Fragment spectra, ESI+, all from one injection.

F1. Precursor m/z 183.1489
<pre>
84.0443   97 C4H6NO+ (C6H13N lost)
86.0963   100 C5H12N+ (C5H7NO lost)
113.9634   19
131.9739   11
138.0910   13 C8H12NO+ (C2H7N lost)
155.1175   18 C8H15N2O+ (C2H4 lost)
159.9690   8
165.1014   7
165.1384   9 C10H17N2+ (H2O lost)
183.1486   62 precursor
</pre>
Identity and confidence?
Composition C10H19N2O+; not identified further. (p = 0.99). RT = 100 s

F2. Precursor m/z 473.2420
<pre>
86.0964   47 C5H12N+
116.0704   38 C5H10NO2+
181.0968   76 C9H13N2O2+
220.1442   25 C12H18N3O+
221.1281   23 C12H17N2O2+
229.1541   21 C11H21N2O3+
245.0950   83
294.1805   85 C15H24N3O3+ (C6H13NO3S lost)
358.1788   100 C16H28N3O4S+ (C5H9NO2 lost)
473.2430   47 precursor
</pre>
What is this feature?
C21H37N4O6S+; most likely C21H36N4O6S as [M+H]+. No structure assigned. Likely class: Polypeptides. (p = 0.97). RT = 107 s.
Ranked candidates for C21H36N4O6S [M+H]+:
  CC(C)CC(NC(=O)C1CCCN1C(=O)C(N)CCS(C)=O)C(=O)N1CCCC1C(=O)O (in silico): 15%
  CCC(C)C(NC(=O)C1CCCN1C(=O)C(N)CCS(C)=O)C(=O)N1CCCC1C(=O)O (in silico): 5%
  something else: 80%

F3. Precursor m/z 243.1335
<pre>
84.0443   70 C4H6NO+ (C7H13NO3 lost)
86.0963   100 C5H12N+ (C6H7NO4 lost)
102.0910   5 C5H12NO+ (C6H7NO3 lost)
129.0655   9 C5H9N2O2+ (C6H10O2 lost)
132.1015   72 C6H14NO2+ (C5H5NO2 lost)
141.0654   8 C6H9N2O2+ (C5H10O2 lost)
197.1279   61 C10H17N2O2+ (CH2O2 lost)
243.1324   13 precursor
</pre>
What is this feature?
C11H19N2O4+; most likely C11H18N2O4 as [M+H]+. No structure assigned. (p = 0.83). RT = 109 s.
Ranked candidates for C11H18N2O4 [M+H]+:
  3-(5-butan-2-yl-3,6-dioxopiperazin-2-yl)propanoic acid, CCC(C)C1NC(=O)C(CCC(=O)O)NC1=O: 7%
  PyroglutamylIsoleucine, CCC(C)C(NC(=O)C1CCC(=O)N1)C(=O)O: 6%
  Pyroglutamylleucine, CC(C)CC(NC(=O)C1CCC(=O)N1)C(=O)O: 5%
  something else: 82%

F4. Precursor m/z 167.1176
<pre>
83.0603   3 C4H7N2+ (C5H8O lost)
84.9596   10
102.9702   3
108.0806   3 C7H10N+ (C2H5NO lost)
111.0551   22 C5H7N2O+ (C4H8 lost)
124.0629   13 C6H8N2O+•
124.1119   5 C8H14N+ (HNCO lost)
125.0707   11 C6H9N2O+ (C3H6 lost)
140.1068   3 C8H14NO+ (HCN lost)
167.1171   100 precursor
</pre>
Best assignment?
Best ion formula, uncertain: C9H15N2O+. (p = 0.88). RT = 119 s

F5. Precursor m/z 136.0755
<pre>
80.0495   5 C5H6N+ (C3H4O lost)
91.0541   21 C7H7+ (CH3NO lost)
94.0650   4 C6H8N+ (C2H2O lost)
108.0806   56 C7H10N+ (CO lost)
118.0649   6 C8H8N+ (H2O lost)
136.0755   100 precursor
</pre>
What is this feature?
Composition C8H10NO+; not identified further. (p = 1.00). RT = 120 s

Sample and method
Organism: Homo sapiens
Instrument: Q Exactive
Preparation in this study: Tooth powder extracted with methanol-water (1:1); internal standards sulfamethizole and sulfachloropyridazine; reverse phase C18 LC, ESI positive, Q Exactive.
Extract: methanol-water (1:1)
Method: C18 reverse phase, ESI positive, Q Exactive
Clinical group: no disease reported
Material: tooth powder
Title: phase2 1000 teeth
